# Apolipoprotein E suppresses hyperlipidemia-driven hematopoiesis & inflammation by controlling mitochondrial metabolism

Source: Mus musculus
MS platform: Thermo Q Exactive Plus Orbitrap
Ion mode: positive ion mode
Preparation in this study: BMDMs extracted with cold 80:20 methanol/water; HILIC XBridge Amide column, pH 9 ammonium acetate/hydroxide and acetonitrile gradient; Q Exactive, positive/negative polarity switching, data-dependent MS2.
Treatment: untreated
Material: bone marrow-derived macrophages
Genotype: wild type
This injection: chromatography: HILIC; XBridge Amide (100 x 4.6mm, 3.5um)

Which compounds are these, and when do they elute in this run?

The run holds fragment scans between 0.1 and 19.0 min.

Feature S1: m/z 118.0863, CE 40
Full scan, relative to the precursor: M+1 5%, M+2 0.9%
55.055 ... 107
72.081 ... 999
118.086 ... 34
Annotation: Ion formula C5H12NO2+; adduct and structure open. Class: Carboxylic acids and derivatives. (p = 1.00). RT = 1.1 min.
Fragment ions: m/z 118.086 C5H12NO2+ (precursor); m/z 72.081 C4H10N+ loss of CH2O2; m/z 55.055 C4H7+ loss of CH5NO2

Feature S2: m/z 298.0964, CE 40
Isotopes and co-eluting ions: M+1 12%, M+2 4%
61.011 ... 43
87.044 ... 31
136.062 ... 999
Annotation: [M+H]+, C11H15N5O3S, CSCC1OC(n2cnc3c(N)ncnc32)C(O)C1O, 5'-methylthioadenosine [level 2]. Belongs to Nucleosides, nucleotides, and analogues > 5-deoxyribonucleosides. RT = 4.3 min.
Fragment ions: m/z 136.062 C5H6N5+ protonated adenine; m/z 61.011 C2H5S+

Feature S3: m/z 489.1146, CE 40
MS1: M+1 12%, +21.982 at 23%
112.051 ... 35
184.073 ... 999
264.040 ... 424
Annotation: [M+H]+ of Citicoline (C14H26N4O11P2); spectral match. C[N+](C)(C)CCOP(=O)(O)OP(=O)([O-])OCC1OC(n2ccc(N)nc2=O)C(O)C1O. (Nucleosides, nucleotides, and analogues > Pyrimidine nucleotides). RT = 12.4 min.
Fragment ions: m/z 184.073 C5H15NO4P+ phosphocholine head group; m/z 112.051 C4H6N3O+ (piece *n1ccc(N)nc1=O)

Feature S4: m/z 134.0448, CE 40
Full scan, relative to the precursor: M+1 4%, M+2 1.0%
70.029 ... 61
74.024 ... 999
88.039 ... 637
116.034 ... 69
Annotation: [M+H]+ of C4H7NO4: Aspartic acid, NC(CC(=O)O)C(=O)O. Class: Carboxylic acids and derivatives. (p = 0.97). RT = 11.5 min.
Candidates for C4H7NO4 [M+H]+, with the chance of each: Aspartic acid, NC(CC(=O)O)C(=O)O, p=0.97; something else, p=0.03
Fragment ions: m/z 116.034 C4H6NO3+ loss of H2O; m/z 88.039 C3H6NO2+ loss of CH2O2; m/z 74.024 C2H4NO2+ loss of C2H4O2; m/z 70.029 C3H4NO+ loss of CH2O2 + H2O

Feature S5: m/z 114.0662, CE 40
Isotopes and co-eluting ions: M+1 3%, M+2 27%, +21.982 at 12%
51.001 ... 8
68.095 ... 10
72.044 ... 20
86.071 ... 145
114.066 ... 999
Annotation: Ion formula C4H8N3O+; adduct and structure open. Possibly formed in the source. (p = 0.99). RT = 12.8 min.
Fragment ions: m/z 114.066 C4H8N3O+ (precursor); m/z 86.071 C3H8N3+ loss of CO; m/z 72.044 C3H6NO+ loss of CH2N2

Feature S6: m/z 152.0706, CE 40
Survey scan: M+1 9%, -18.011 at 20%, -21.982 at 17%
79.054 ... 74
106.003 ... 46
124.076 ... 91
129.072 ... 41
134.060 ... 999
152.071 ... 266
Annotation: Ion formula C8H10NO2+; adduct and structure open. (p = 1.00). RT = 5.3 min.
Fragment ions: m/z 152.071 C8H10NO2+ (precursor); m/z 134.060 C8H8NO+ loss of H2O; m/z 124.076 C7H10NO+ loss of CO; m/z 79.054 C6H7+ loss of C2H3NO2

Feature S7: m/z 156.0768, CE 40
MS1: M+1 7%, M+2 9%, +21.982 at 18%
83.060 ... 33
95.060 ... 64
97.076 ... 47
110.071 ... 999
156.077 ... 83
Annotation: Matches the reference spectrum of histidine. Formula C6H9N3O2, ion [M+H]+, structure NC(Cc1cnc[nH]1)C(=O)O. Belongs to Organic acids and derivatives > Carboxylic acids and derivatives. RT = 12.3 min.
Fragment ions: m/z 156.077 C6H10N3O2+ (precursor); m/z 110.071 C5H8N3+ histidine immonium; m/z 95.060 C5H7N2+ loss of CH3NO2; m/z 83.060 C4H7N2+ (piece *Cc1cnc[nH]1)

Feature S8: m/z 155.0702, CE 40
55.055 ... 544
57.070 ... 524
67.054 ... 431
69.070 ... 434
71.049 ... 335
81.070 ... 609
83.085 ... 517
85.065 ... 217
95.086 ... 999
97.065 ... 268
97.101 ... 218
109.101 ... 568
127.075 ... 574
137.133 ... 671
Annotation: Ion formula C8H11O3+; adduct and structure open. (p = 1.00). RT = 3.1 min.
Candidates for C8H10O3 [M+H]+, with the chance of each: hexahydrophthalic anhydride, O=C1OC(=O)C2CCCCC12, p=0.07; Hydroxytyrosol, OCCc1ccc(O)c(O)c1, p=0.06; something else, p=0.87
Fragment ions: m/z 127.075 C7H11O2+ loss of CO; m/z 97.065 C6H9O+ loss of C2H2O2; m/z 85.065 C5H9O+ loss of C3H2O2; m/z 83.085 C6H11+ loss of C2O3; m/z 81.070 C6H9+ loss of C2H2O3; m/z 71.049 C4H7O+ loss of C4H4O2; m/z 69.070 C5H9+ loss of C3H2O3; m/z 67.054 C5H7+ loss of C3H4O3; m/z 57.070 C4H9+ loss of C4H2O3; m/z 55.055 C4H7+

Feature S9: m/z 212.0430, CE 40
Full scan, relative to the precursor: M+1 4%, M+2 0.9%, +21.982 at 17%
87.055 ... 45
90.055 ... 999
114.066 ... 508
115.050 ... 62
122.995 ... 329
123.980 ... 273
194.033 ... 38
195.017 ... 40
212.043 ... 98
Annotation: Neutral formula C4H10N3O5P ([M+H]+); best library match Phosphocreatine, SMILES OP(=O)(O)NC(=N)N(C)CC(=O)O. Compound class: Organic acids and derivatives > Carboxylic acids and derivatives. RT = 12.8 min.
Fragment ions: m/z 212.043 C4H11N3O5P+ (precursor); m/z 195.017 C4H8N2O5P+ loss of NH3; m/z 194.033 C4H9N3O4P+ loss of H2O; m/z 123.980 CH3NO4P+ loss of C3H8N2O; m/z 115.050 C4H7N2O2+ (piece *C(=N)N(C)CC(=O)O); m/z 114.066 C4H8N3O+ loss of H3PO4; m/z 90.055 C3H8NO2+; m/z 87.055 C3H7N2O+

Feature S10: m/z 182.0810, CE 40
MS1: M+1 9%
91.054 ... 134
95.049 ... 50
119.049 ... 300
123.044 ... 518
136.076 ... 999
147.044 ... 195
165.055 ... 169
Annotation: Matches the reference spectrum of Tyrosine. Formula C9H11NO3, ion [M+H]+, structure NC(Cc1ccc(O)cc1)C(=O)O. Class: Organic acids and derivatives / Carboxylic acids and derivatives. RT = 8.4 min.
Fragment ions: m/z 165.055 C9H9O3+ loss of NH3; m/z 147.044 C9H7O2+ loss of H2O + NH3; m/z 136.076 C8H10NO+ loss of CH2O2; m/z 123.044 C7H7O2+ loss of C2H5NO; m/z 119.049 C8H7O+ loss of CH5NO2; m/z 95.049 C6H7O+ loss of C3H5NO2; m/z 91.054 C7H7+ loss of C2H5NO3

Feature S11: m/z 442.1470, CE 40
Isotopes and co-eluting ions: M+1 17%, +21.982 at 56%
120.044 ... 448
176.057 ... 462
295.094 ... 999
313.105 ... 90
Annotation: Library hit: folic acid; C19H19N7O6; [M+H]+; O=c1nc(N)[nH]c2ncc(CNc3ccc(C(=O)NC(CCC(=O)O)C(=O)O)cc3)nc12. Class: Organic acids and derivatives > Carboxylic acids and derivatives. RT = 11.8 min.
Fragment ions: m/z 313.105 C14H13N6O3+; m/z 176.057 C7H6N5O+ (piece *Cc1cnc2[nH]c(N)nc(=O)c2n1); m/z 120.044 C7H6NO+

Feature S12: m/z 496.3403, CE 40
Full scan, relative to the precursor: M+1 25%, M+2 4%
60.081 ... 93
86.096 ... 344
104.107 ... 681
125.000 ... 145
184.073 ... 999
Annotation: Fragments are those of a lysophosphatidylcholine. Mass fits LPC 16:0, C24H50NO7P, as [M+H]+. RT = 3.9 min.
Fragment ions: m/z 184.073 C5H15NO4P+; m/z 125.000 C2H6O4P+; m/z 104.107 C5H14NO+; m/z 86.096 C5H12N+; m/z 60.081 C3H10N+

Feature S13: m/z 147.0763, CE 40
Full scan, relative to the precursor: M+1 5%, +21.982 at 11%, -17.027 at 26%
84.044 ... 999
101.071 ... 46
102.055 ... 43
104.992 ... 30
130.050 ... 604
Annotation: [M+H]+ of C5H10N2O3: Glutamine, NC(=O)CCC(N)C(=O)O. Class: Carboxylic acids and derivatives. (p = 0.91). RT = 10.5 min.
Candidates for C5H10N2O3 [M+H]+, with the chance of each: Glutamine, NC(=O)CCC(N)C(=O)O, p=0.91; something else, p=0.09
Fragment ions: m/z 130.050 C5H8NO3+ loss of NH3; m/z 102.055 C4H8NO2+ loss of CH3NO; m/z 101.071 C4H9N2O+ loss of CH2O2; m/z 84.044 C4H6NO+ loss of CH5NO2

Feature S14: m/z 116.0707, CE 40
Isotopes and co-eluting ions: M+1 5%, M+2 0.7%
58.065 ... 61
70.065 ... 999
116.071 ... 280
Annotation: Ion formula C5H10NO2+; adduct and structure open. Class: Carboxylic acids and derivatives. (p = 1.00). RT = 1.7 min.
Candidates for C5H9NO2 [M+H]+, with the chance of each: Proline, O=C(O)C1CCCN1, p=0.36; something else, p=0.64
Fragment ions: m/z 116.071 C5H10NO2+ (precursor); m/z 70.065 C4H8N+ loss of CH2O2; m/z 58.065 C3H8N+ loss of C2H2O2

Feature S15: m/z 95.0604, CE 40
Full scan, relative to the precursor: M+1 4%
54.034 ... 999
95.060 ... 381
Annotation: Ion formula C5H7N2+; adduct and structure open. (p = 0.98). RT = 4.0 min.
Fragment ions: m/z 95.060 C5H7N2+ (precursor); m/z 54.034 C3H4N+ loss of C2H3N

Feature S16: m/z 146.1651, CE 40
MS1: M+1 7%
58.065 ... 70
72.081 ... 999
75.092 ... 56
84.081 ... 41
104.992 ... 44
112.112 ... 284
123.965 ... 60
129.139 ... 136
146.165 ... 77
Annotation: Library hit: spermidine; C7H19N3; [M+H]+; NCCCCNCCCN. Class: Organic nitrogen compounds / Organonitrogen compounds. RT = 0.7 min.
Fragment ions: m/z 146.165 C7H20N3+ (precursor); m/z 129.139 C7H17N2+ loss of NH3; m/z 75.092 C3H11N2+ loss of C4H9N; m/z 72.081 C4H10N+ (piece *CCCCN); m/z 58.065 C3H8N+ loss of C4H12N2

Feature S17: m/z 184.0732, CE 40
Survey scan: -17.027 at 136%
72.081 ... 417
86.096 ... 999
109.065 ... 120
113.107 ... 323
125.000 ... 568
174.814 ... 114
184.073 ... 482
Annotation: Ion formula C5H15NO4P+; adduct and structure open. Possibly formed in the source. (p = 1.00). RT = 3.6 min.
Fragment ions: m/z 184.073 C5H15NO4P+ (precursor); m/z 125.000 C2H6O4P+ loss of C3H9N; m/z 86.096 C5H12N+ loss of H3PO4; m/z 72.081 C4H10N+

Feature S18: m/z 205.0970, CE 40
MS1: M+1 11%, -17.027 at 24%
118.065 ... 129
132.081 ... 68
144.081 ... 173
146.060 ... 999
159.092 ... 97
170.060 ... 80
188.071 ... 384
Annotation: Neutral formula C11H12N2O2 ([M+H]+); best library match Tryptophan, SMILES C(N)(Cc1c[nH]c2ccccc12)C(=O)O. (Organoheterocyclic compounds / Indoles and derivatives). RT = 7.4 min.
Fragment ions: m/z 188.071 C11H10NO2+ loss of NH3; m/z 170.060 C11H8NO+ loss of H2O + NH3; m/z 159.092 C10H11N2+ tryptophan immonium; m/z 146.060 C9H8NO+ loss of C2H5NO; m/z 144.081 C10H10N+ loss of CH3NO2; m/z 132.081 C9H10N+ (piece *Cc1c[nH]c2ccccc12); m/z 118.065 C8H8N+ (piece *c1c[nH]c2ccccc12)

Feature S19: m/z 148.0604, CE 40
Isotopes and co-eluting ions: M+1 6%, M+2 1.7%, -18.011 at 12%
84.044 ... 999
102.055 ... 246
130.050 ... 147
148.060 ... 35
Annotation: [M+H]+, C5H9NO4, C(N)(CCC(=O)O)C(=O)O, glutamic acid [level 2]. Compound class: Organic acids and derivatives / Carboxylic acids and derivatives. RT = 11.4 min.
Fragment ions: m/z 148.060 C5H10NO4+ (precursor); m/z 130.050 C5H8NO3+ loss of H2O; m/z 102.055 C4H8NO2+ loss of CH2O2; m/z 84.044 C4H6NO+ loss of CH2O2 + H2O

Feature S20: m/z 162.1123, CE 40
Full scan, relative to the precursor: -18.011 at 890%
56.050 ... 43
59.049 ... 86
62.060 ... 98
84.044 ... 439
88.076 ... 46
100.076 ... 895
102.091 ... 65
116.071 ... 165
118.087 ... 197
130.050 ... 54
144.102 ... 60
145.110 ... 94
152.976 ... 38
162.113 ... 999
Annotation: Ion formula C7H16NO3+; adduct and structure open. (p = 0.90). RT = 8.2 min.
Fragment ions: m/z 162.113 C7H16NO3+ (precursor); m/z 144.102 C7H14NO2+ loss of H2O; m/z 118.087 C5H12NO2+ loss of C2H4O; m/z 116.071 C5H10NO2+ loss of C2H6O; m/z 102.091 C5H12NO+ loss of C2H4O2; m/z 100.076 C5H10NO+ loss of C2H6O2; m/z 88.076 C4H10NO+ loss of C3H6O2; m/z 84.044 C4H6NO+ loss of C3H10O2; m/z 62.060 C2H8NO+; m/z 59.049 C3H7O+; m/z 56.050 C3H6N+

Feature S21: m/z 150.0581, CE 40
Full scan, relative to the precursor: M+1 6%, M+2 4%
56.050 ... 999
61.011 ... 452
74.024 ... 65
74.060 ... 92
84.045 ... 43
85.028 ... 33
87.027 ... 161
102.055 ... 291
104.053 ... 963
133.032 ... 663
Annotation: Putatively Methionine (C5H11NO2S, [M+H]+): C(=O)(O)C(N)CCSC. Class: Carboxylic acids and derivatives. RT = 8.1 min.
Fragment ions: m/z 133.032 C5H9O2S+ loss of NH3; m/z 104.053 C4H10NS+ loss of CH2O2; m/z 102.055 C4H8NO2+ loss of CH4S; m/z 87.027 C4H7S+ loss of CH5NO2; m/z 85.028 C4H5O2+ loss of CH7NS; m/z 84.045 C4H6NO+ loss of CH6OS; m/z 74.060 C3H8NO+ loss of C2H4OS; m/z 74.024 C2H4NO2+ loss of C3H8S; m/z 61.011 C2H5S+ loss of C3H7NO2; m/z 56.050 C3H6N+ loss of C2H6O2S

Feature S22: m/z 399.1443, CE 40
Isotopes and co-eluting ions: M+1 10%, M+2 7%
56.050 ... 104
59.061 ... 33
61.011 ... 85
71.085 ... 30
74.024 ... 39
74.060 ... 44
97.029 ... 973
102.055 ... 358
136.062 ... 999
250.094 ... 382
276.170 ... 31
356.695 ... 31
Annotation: [M+H]+ of S-adenosyl-L-methionine (C15H22N6O5S); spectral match. C[S+](CCC(N)C(=O)[O-])CC1OC(n2cnc3c(N)ncnc32)C(O)C1O. Class: Nucleosides, nucleotides, and analogues / 5-deoxyribonucleosides. RT = 13.7 min.
Fragment ions: m/z 250.094 C10H12N5O3+ (piece *CC1OC(n2cnc3c(N)ncnc32)C(O)C1O); m/z 136.062 C5H6N5+ protonated adenine; m/z 102.055 C4H8NO2+; m/z 97.029 C5H5O2+; m/z 74.060 C3H8NO+; m/z 61.011 C2H5S+; m/z 56.050 C3H6N+

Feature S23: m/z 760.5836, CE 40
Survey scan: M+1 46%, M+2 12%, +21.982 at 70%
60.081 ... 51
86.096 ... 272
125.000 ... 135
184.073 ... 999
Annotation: Lipid: PC 34:1 (C42H82NO8P, [M+H]+). RT = 3.7 min.
Fragment ions: m/z 184.073 C5H15NO4P+; m/z 125.000 C2H6O4P+; m/z 86.096 C5H12N+; m/z 60.081 C3H10N+

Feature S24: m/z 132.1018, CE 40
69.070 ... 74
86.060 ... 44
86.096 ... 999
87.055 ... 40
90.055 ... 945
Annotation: C6H14NO2+; most likely C6H13NO2 as [M+H]+. No structure assigned. Class: Carboxylic acids and derivatives. (p = 0.97). RT = 9.8 min.
Candidates for C6H13NO2 [M+H]+, with the chance of each: Leucine, CC(C)CC(N)C(=O)O, p=0.28; Isoleucine, CCC(C)C(N)C(=O)O, p=0.06; something else, p=0.66
Fragment ions: m/z 90.055 C3H8NO2+ loss of C3H6; m/z 86.096 C5H12N+ loss of CH2O2; m/z 86.060 C4H8NO+ loss of C2H6O; m/z 69.070 C5H9+ loss of CH5NO2
